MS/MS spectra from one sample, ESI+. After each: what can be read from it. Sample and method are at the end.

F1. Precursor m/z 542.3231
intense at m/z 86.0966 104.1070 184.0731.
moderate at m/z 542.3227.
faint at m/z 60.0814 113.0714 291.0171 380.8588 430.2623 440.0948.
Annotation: Fragments are those of a lysophosphatidylcholine. Mass fits LPC 20:5, C28H48NO7P, as [M+H]+. The chain is known only by its carbons and double bonds. tR 5.2 min.
Annotated peaks: 542.3227: precursor | 184.0731: C5H15NO4P+ | 104.1070: C5H14NO+ | 86.0966: C5H12N+

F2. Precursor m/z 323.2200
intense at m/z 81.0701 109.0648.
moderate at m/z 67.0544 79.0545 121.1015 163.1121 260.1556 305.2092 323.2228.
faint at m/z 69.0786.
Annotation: Ion formula C19H31O4+; adduct and structure open. tR 5.3 min.
Annotated peaks: 323.2228: precursor | 163.1121: C11H15O+ | 121.1015: C9H13+ | 109.0648: C7H9O+ | 81.0701: C6H9+ | 79.0545: C6H7+ | 67.0544: C5H7+

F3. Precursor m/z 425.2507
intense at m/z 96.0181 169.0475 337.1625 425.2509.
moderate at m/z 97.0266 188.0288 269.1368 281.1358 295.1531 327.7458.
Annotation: C21H38NaO7+; most likely C21H38O7 as [M+Na]+. No structure assigned. tR 5.4 min.
Annotated peaks: 425.2509: precursor | 337.1625: C16H26NaO6+ (C5H12O lost) | 281.1358: C13H22NaO5+ | 269.1368: C12H22NaO5+ | 169.0475: C6H10NaO4+ | 97.0266: C3H6NaO2+

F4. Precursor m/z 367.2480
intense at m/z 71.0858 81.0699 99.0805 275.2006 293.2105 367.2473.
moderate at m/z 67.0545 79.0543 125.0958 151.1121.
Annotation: Ion formula C21H35O5+; adduct and structure open. This ion alone may not settle the call. tR 5.4 min.
Annotated peaks: 367.2473: precursor | 293.2105: C18H29O3+ (C3H6O2 lost) | 275.2006: C18H27O2+ (C3H8O3 lost) | 151.1121: C10H15O+ | 125.0958: C8H13O+ | 99.0805: C6H11O+ | 81.0699: C6H9+ | 79.0543: C6H7+ | 71.0858: C5H11+ | 67.0545: C5H7+

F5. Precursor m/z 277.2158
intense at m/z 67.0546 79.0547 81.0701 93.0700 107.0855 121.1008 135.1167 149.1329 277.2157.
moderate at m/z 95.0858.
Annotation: Ion formula C18H29O2+; adduct and structure open. tR 5.6 min.
Annotated peaks: 277.2157: precursor | 149.1329: C11H17+ | 135.1167: C10H15+ | 121.1008: C9H13+ | 107.0855: C8H11+ | 95.0858: C7H11+ | 93.0700: C7H9+ | 81.0701: C6H9+ | 79.0547: C6H7+ | 67.0546: C5H7+

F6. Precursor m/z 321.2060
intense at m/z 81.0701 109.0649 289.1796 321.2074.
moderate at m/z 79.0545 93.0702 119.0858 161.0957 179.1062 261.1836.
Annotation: Ion formula C19H29O4+; adduct and structure open. tR 5.8 min.
Annotated peaks: 321.2074: precursor | 289.1796: C18H25O3+ (CH4O lost) | 179.1062: C11H15O2+ | 161.0957: C11H13O+ | 119.0858: C9H11+ | 109.0649: C7H9O+ | 93.0702: C7H9+ | 81.0701: C6H9+ | 79.0545: C6H7+

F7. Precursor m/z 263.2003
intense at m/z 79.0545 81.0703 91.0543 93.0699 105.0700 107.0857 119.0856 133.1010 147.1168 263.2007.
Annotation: Ion formula C17H27O2+; adduct and structure open. tR 5.8 min.
Annotated peaks: 263.2007: precursor | 147.1168: C11H15+ | 133.1010: C10H13+ | 119.0856: C9H11+ | 107.0857: C8H11+ | 105.0700: C8H9+ | 93.0699: C7H9+ | 91.0543: C7H7+ | 81.0703: C6H9+ | 79.0545: C6H7+

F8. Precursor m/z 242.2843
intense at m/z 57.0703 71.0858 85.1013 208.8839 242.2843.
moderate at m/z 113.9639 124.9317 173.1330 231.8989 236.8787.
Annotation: Ion formula C16H36N+; adduct and structure open. tR 5.9 min.
Annotated peaks: 242.2843: precursor | 85.1013: C6H13+ | 71.0858: C5H11+ | 57.0703: C4H9+

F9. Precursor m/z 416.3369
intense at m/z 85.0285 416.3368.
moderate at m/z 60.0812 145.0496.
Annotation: [M+H]+ of CAR 16:0;O, C23H45NO5 (rule-based lipid annotation). tR 5.9 min.
Annotated peaks: 416.3368: precursor | 145.0496: C6H9O4+ | 85.0285: C4H5O2+ | 60.0812: C3H10N+

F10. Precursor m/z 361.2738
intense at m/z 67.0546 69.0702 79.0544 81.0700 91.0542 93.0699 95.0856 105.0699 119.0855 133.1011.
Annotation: Ion formula C23H37O3+; adduct and structure open. tR 5.9 min.
Annotated peaks: 133.1011: C10H13+ | 119.0855: C9H11+ | 105.0699: C8H9+ | 95.0856: C7H11+ | 93.0699: C7H9+ | 91.0542: C7H7+ | 81.0700: C6H9+ | 79.0544: C6H7+ | 69.0702: C5H9+ | 67.0546: C5H7+

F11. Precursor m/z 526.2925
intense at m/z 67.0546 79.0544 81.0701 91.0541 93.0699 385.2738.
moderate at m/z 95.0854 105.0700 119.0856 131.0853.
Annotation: Level 3: LPE 22:6 | C27H44NO7P | [M+H]+. tR 5.9 min.
Annotated peaks: 385.2738: C25H37O3+ | 131.0853: C10H11+ | 119.0856: C9H11+ | 105.0700: C8H9+ | 95.0854: C7H11+ | 93.0699: C7H9+ | 91.0541: C7H7+ | 81.0701: C6H9+ | 79.0544: C6H7+ | 67.0546: C5H7+

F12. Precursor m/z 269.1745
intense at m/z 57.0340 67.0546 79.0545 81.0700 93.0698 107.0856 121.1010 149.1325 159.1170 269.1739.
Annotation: Ion formula C15H25O4+; adduct and structure open. tR 6.1 min.
Annotated peaks: 269.1739: precursor | 159.1170: C12H15+ | 149.1325: C11H17+ | 121.1010: C9H13+ | 107.0856: C8H11+ | 93.0698: C7H9+ | 81.0700: C6H9+ | 79.0545: C6H7+ | 67.0546: C5H7+ | 57.0340: C3H5O+

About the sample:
Sample origin: Mus musculus
MS platform: Q Exactive
Sex: female
Material: uterine cervix
Extract: methanol-water (1:1)
Method: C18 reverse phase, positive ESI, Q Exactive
Data set: ABX 3D Mouse Plates 17-21
